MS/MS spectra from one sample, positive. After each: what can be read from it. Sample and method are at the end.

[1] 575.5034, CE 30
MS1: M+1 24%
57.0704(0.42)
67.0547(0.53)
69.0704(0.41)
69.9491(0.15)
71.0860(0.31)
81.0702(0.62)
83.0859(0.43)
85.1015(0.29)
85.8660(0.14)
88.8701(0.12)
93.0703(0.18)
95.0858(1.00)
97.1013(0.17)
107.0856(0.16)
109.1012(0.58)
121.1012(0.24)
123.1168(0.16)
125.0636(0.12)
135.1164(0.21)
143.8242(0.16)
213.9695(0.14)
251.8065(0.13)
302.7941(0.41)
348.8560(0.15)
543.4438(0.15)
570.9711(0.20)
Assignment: Composition C37H67O4+; not identified further. Estimated probability 1.00. RT = 11.7 min.
Assigned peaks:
  135.1164 = C10H15+
  123.1168 = C9H15+
  121.1012 = C9H13+
  109.1012 = C8H13+
  107.0856 = C8H11+
  97.1013 = C7H13+
  95.0858 = C7H11+
  93.0703 = C7H9+
  85.1015 = C6H13+
  83.0859 = C6H11+
  81.0702 = C6H9+
  71.0860 = C5H11+
  69.0704 = C5H9+
  67.0547 = C5H7+
  57.0704 = C4H9+

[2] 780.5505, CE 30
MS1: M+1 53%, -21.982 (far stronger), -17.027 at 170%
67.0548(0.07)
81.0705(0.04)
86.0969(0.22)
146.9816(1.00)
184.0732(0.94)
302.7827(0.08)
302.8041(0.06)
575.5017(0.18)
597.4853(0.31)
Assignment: Composition C42H80NNaO8P+; not identified further. Class: Glycerophospholipids. Estimated probability 0.99. RT = 11.7 min.
Assigned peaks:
  575.5017 = C35H68NaO4+
  146.9816 = C2H5NaO4P+
  86.0969 = C5H12N+
  81.0705 = C6H9+
  67.0548 = C5H7+

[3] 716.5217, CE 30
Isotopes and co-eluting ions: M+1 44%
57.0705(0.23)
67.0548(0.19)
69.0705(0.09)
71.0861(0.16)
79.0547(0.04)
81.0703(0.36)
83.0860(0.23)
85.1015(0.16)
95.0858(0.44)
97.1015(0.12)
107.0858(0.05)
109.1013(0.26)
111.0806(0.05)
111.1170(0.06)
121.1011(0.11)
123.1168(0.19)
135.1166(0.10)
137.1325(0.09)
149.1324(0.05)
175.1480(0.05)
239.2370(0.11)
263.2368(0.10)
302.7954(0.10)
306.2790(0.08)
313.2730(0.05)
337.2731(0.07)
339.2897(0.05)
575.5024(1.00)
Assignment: Level 3: PE 34:2 | C39H74NO8P | [M+H]+. RT = 11.6 min.
Assigned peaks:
  339.2897 = C21H39O3+
  306.2790 = C20H36NO+
  263.2368 = C18H31O+
  239.2370 = C16H31O+
  175.1480 = C13H19+
  149.1324 = C11H17+
  137.1325 = C10H17+
  135.1166 = C10H15+
  123.1168 = C9H15+
  121.1011 = C9H13+
  111.1170 = C8H15+
  111.0806 = C7H11O+
  109.1013 = C8H13+
  107.0858 = C8H11+
  97.1015 = C7H13+
  95.0858 = C7H11+
  85.1015 = C6H13+
  83.0860 = C6H11+
  81.0703 = C6H9+
  79.0547 = C6H7+
  71.0861 = C5H11+
  69.0705 = C5H9+
  67.0548 = C5H7+
  57.0705 = C4H9+

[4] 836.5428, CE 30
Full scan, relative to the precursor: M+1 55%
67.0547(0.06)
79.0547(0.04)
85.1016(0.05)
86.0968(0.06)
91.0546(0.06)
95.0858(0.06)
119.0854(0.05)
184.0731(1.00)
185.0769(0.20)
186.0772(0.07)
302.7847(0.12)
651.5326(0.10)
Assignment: Ion C46H79NO10P+, likely [M+H]+ of C46H78NO10P; structure open. Estimated probability 0.94. RT = 11.7 min.
Assigned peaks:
  184.0731 = C5H15NO4P+
  119.0854 = C9H11+
  95.0858 = C7H11+
  91.0546 = C7H7+
  86.0968 = C5H12N+
  85.1016 = C6H13+
  79.0547 = C6H7+
  67.0547 = C5H7+

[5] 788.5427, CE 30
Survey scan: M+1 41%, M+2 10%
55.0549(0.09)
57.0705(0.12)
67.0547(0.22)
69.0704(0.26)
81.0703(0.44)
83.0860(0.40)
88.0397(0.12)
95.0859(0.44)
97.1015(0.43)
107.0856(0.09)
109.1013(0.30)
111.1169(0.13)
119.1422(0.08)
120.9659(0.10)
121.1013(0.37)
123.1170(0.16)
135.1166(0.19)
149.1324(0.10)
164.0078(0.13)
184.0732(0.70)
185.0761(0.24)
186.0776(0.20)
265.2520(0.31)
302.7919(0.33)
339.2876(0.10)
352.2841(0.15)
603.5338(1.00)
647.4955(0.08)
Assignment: [M+H]+ of PS 36:2, C42H78NO10P (rule-based lipid annotation). RT = 11.7 min.
Assigned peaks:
  149.1324 = C11H17+
  135.1166 = C10H15+
  123.1170 = C9H15+
  121.1013 = C9H13+
  111.1169 = C8H15+
  109.1013 = C8H13+
  107.0856 = C8H11+
  97.1015 = C7H13+
  95.0859 = C7H11+
  88.0397 = C3H6NO2+
  83.0860 = C6H11+
  81.0703 = C6H9+
  69.0704 = C5H9+
  67.0547 = C5H7+
  57.0705 = C4H9+
  55.0549 = C4H7+

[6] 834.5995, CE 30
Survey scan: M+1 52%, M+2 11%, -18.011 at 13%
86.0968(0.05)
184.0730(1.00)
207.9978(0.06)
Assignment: Lipid: PC 40:6 (C48H84NO8P, [M+H]+). Sum composition; the individual chains are not resolved. RT = 11.6 min.
Assigned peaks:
  184.0730 = C5H15NO4P+
  86.0968 = C5H12N+

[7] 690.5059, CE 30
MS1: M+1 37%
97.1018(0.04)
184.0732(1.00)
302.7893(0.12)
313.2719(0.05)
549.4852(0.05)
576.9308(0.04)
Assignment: PC 29:1, C37H72NO8P, [M+H]+; phosphatidylcholine by its class-specific fragments. Only the total of carbons and double bonds is known. RT = 11.7 min.
Assigned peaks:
  184.0732 = C5H15NO4P+
  97.1018 = C7H13+

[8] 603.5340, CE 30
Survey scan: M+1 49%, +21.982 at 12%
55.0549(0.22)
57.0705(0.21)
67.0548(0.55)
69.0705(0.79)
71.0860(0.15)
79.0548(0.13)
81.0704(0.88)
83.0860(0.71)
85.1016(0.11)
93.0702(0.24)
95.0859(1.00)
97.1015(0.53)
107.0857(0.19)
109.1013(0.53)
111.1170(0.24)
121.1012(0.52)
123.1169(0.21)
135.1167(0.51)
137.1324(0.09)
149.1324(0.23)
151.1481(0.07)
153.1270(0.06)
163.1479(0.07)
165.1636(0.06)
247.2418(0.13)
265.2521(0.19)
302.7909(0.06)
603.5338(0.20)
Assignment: Composition C39H71O4+; not identified further. Class: Glycerolipids. Estimated probability 1.00. RT = 11.6 min.
Assigned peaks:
  603.5338 = C39H71O4+ precursor
  247.2418 = C18H31+
  165.1636 = C12H21+
  163.1479 = C12H19+
  153.1270 = C10H17O+
  151.1481 = C11H19+
  149.1324 = C11H17+
  137.1324 = C10H17+
  135.1167 = C10H15+
  123.1169 = C9H15+
  121.1012 = C9H13+
  111.1170 = C8H15+
  109.1013 = C8H13+
  107.0857 = C8H11+
  97.1015 = C7H13+
  95.0859 = C7H11+
  93.0702 = C7H9+
  85.1016 = C6H13+
  83.0860 = C6H11+
  81.0704 = C6H9+
  79.0548 = C6H7+
  71.0860 = C5H11+
  69.0705 = C5H9+
  67.0548 = C5H7+
  57.0705 = C4H9+
  55.0549 = C4H7+

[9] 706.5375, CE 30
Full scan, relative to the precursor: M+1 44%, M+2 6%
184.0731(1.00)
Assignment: Ion C38H77NO8P+, likely [M+H]+ of C38H76NO8P; structure open. Estimated probability 0.97. RT = 11.5 min.
Assigned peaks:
  184.0731 = C5H15NO4P+

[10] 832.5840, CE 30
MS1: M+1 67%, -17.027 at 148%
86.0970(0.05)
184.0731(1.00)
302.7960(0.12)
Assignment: Lipid: PC 40:7 (C48H82NO8P, [M+H]+). RT = 11.6 min.
Assigned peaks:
  184.0731 = C5H15NO4P+
  86.0970 = C5H12N+

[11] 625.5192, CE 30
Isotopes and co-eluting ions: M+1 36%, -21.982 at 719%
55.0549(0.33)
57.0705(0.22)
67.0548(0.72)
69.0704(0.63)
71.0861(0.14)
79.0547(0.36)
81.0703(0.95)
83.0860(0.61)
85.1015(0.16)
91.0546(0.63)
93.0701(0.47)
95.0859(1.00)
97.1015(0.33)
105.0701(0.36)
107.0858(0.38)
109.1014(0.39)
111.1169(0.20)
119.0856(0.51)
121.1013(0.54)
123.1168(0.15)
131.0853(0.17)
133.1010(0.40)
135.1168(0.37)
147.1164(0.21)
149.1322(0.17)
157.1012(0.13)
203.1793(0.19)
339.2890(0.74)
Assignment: Ion C41H69O4+, likely [M+H-H2O]+ of C41H70O5; structure open. Estimated probability 0.91. RT = 11.6 min.
Assigned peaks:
  203.1793 = C15H23+
  157.1012 = C12H13+
  149.1322 = C11H17+
  147.1164 = C11H15+
  135.1168 = C10H15+
  133.1010 = C10H13+
  131.0853 = C10H11+
  123.1168 = C9H15+
  121.1013 = C9H13+
  119.0856 = C9H11+
  111.1169 = C8H15+
  109.1014 = C8H13+
  107.0858 = C8H11+
  105.0701 = C8H9+
  97.1015 = C7H13+
  95.0859 = C7H11+
  93.0701 = C7H9+
  91.0546 = C7H7+
  85.1015 = C6H13+
  83.0860 = C6H11+
  81.0703 = C6H9+
  79.0547 = C6H7+
  71.0861 = C5H11+
  69.0704 = C5H9+
  67.0548 = C5H7+
  57.0705 = C4H9+
  55.0549 = C4H7+

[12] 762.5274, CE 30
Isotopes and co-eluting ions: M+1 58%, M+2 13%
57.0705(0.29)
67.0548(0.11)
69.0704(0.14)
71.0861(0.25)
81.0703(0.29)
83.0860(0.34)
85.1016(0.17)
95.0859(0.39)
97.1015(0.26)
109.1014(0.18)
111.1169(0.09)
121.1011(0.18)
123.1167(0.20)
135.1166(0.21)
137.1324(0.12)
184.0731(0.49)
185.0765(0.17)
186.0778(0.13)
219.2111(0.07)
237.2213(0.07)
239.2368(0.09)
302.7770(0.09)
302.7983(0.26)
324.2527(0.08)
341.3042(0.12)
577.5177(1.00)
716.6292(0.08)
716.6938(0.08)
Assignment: phosphatidylserine; PS 34:1; C40H76NO10P; [M+H]+. Sum composition; the individual chains are not resolved. RT = 11.8 min.
Assigned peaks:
  239.2368 = C16H31O+
  237.2213 = C16H29O+
  219.2111 = C16H27+
  137.1324 = C10H17+
  135.1166 = C10H15+
  123.1167 = C9H15+
  121.1011 = C9H13+
  111.1169 = C8H15+
  109.1014 = C8H13+
  97.1015 = C7H13+
  95.0859 = C7H11+
  85.1016 = C6H13+
  83.0860 = C6H11+
  81.0703 = C6H9+
  71.0861 = C5H11+
  69.0704 = C5H9+
  67.0548 = C5H7+
  57.0705 = C4H9+

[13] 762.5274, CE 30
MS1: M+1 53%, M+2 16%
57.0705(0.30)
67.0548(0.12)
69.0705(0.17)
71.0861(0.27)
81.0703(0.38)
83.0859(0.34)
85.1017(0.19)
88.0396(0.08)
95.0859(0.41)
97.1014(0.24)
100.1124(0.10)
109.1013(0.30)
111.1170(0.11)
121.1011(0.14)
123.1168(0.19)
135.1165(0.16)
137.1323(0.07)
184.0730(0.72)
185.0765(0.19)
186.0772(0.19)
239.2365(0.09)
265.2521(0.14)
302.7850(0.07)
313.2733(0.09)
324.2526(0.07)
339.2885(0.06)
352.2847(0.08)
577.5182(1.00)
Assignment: Level 3: PS 34:1 | C40H76NO10P | [M+H]+. RT = 11.6 min.
Assigned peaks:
  352.2847 = C21H38NO3+
  137.1323 = C10H17+
  135.1165 = C10H15+
  123.1168 = C9H15+
  121.1011 = C9H13+
  111.1170 = C8H15+
  109.1013 = C8H13+
  100.1124 = C6H14N+
  97.1014 = C7H13+
  95.0859 = C7H11+
  88.0396 = C3H6NO2+
  85.1017 = C6H13+
  83.0859 = C6H11+
  81.0703 = C6H9+
  71.0861 = C5H11+
  69.0705 = C5H9+
  67.0548 = C5H7+
  57.0705 = C4H9+

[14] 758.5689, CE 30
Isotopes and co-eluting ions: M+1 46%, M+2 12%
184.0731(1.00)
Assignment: [M+H]+ of PC 34:2, C42H80NO8P. Estimated probability 0.99. RT = 11.6 min.
Assigned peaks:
  184.0731 = C5H15NO4P+

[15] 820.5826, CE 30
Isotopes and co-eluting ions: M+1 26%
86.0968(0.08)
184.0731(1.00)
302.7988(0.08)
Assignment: Composition C47H83NO8P+; not identified further. Class: Glycerophospholipids. Estimated probability 0.98. RT = 11.6 min.
Assigned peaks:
  184.0731 = C5H15NO4P+
  86.0968 = C5H12N+

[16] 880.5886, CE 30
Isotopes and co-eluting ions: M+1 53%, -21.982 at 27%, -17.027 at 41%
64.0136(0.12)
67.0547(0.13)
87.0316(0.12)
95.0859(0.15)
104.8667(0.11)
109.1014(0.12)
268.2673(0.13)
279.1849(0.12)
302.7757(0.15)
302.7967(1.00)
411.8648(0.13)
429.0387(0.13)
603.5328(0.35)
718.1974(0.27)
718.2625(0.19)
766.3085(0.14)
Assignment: Lipid: PI 36:2 (C45H83O13P, [M+NH4]+). Only the total of carbons and double bonds is known. RT = 11.6 min.
Assigned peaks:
  109.1014 = C8H13+
  95.0859 = C7H11+
  67.0547 = C5H7+

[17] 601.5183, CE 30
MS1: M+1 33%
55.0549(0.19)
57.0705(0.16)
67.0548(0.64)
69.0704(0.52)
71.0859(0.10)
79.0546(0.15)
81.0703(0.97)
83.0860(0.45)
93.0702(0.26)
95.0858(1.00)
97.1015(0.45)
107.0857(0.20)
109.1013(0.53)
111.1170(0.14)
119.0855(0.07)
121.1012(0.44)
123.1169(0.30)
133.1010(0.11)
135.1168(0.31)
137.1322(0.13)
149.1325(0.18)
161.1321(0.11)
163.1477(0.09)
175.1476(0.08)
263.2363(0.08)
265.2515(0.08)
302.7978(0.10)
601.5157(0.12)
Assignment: Composition C39H69O4+; not identified further. Estimated probability 0.99. RT = 11.6 min.
Assigned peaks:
  601.5157 = C39H69O4+ precursor
  175.1476 = C13H19+
  163.1477 = C12H19+
  161.1321 = C12H17+
  149.1325 = C11H17+
  137.1322 = C10H17+
  135.1168 = C10H15+
  133.1010 = C10H13+
  123.1169 = C9H15+
  121.1012 = C9H13+
  119.0855 = C9H11+
  111.1170 = C8H15+
  109.1013 = C8H13+
  107.0857 = C8H11+
  97.1015 = C7H13+
  95.0858 = C7H11+
  93.0702 = C7H9+
  83.0860 = C6H11+
  81.0703 = C6H9+
  79.0546 = C6H7+
  71.0859 = C5H11+
  69.0704 = C5H9+
  67.0548 = C5H7+
  57.0705 = C4H9+
  55.0549 = C4H7+

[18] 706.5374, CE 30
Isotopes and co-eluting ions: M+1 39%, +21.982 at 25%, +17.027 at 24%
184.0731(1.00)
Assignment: Fragments are those of a phosphatidylcholine. Mass fits PC 30:0, C38H76NO8P, as [M+H]+. RT = 11.7 min.
Assigned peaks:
  184.0731 = C5H15NO4P+

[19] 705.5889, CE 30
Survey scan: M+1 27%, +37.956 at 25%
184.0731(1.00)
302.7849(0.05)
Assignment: sphingomyelin; SM 34:0;O2; C39H81N2O6P; [M+H]+. Sum composition; the individual chains are not resolved. RT = 11.5 min.
Assigned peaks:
  184.0731 = C5H15NO4P+

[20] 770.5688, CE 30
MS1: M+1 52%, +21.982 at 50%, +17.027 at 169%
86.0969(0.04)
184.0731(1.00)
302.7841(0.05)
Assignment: The ion is best explained as C43H81NO8P+. RT = 11.7 min.
Assigned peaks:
  184.0731 = C5H15NO4P+
  86.0969 = C5H12N+

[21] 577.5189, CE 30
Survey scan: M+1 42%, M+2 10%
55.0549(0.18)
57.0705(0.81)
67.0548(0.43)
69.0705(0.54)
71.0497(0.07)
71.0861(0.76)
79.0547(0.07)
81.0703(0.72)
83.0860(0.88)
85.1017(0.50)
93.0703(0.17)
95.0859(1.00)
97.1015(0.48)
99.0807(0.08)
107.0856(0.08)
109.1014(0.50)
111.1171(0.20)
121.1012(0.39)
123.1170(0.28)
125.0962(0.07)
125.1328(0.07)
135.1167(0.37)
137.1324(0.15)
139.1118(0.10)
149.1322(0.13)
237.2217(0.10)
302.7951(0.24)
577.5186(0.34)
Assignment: Composition C37H69O4+; not identified further. Estimated probability 1.00. RT = 11.7 min.
Assigned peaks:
  577.5186 = C37H69O4+ precursor
  237.2217 = C16H29O+
  149.1322 = C11H17+
  139.1118 = C9H15O+
  137.1324 = C10H17+
  135.1167 = C10H15+
  125.1328 = C9H17+
  125.0962 = C8H13O+
  123.1170 = C9H15+
  121.1012 = C9H13+
  111.1171 = C8H15+
  109.1014 = C8H13+
  107.0856 = C8H11+
  99.0807 = C6H11O+
  97.1015 = C7H13+
  95.0859 = C7H11+
  93.0703 = C7H9+
  85.1017 = C6H13+
  83.0860 = C6H11+
  81.0703 = C6H9+
  79.0547 = C6H7+
  71.0861 = C5H11+
  71.0497 = C4H7O+
  69.0705 = C5H9+
  67.0548 = C5H7+
  57.0705 = C4H9+
  55.0549 = C4H7+

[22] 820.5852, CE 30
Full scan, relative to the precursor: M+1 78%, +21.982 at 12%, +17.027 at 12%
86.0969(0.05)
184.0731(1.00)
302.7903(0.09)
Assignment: Composition C47H83NO8P+; not identified further. Class: Glycerophospholipids. Estimated probability 0.99. RT = 11.7 min.
Assigned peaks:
  184.0731 = C5H15NO4P+
  86.0969 = C5H12N+

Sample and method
MS platform: Thermo Q Exactive HF-X Orbitrap
Study design: Hep3B liver cells expressing wild type or I148M mutant PNPLA3 were grown with or without oleic acid to study effects on the cellular lipidome. The design crosses genotype with oleic acid supplementation, with three biological replicates and technical injections each.
Run details: run type: pooled QC; method: data-dependent MS2, positive mode; material: Hep3B Cells; chromatography: Reversed phase; Thermo Accucore C30 (150 x 2.1mm,2.6um)
Data set: Hep3B PNPLA3 wild type and PNPLA3(I148M) lipidomics
Repository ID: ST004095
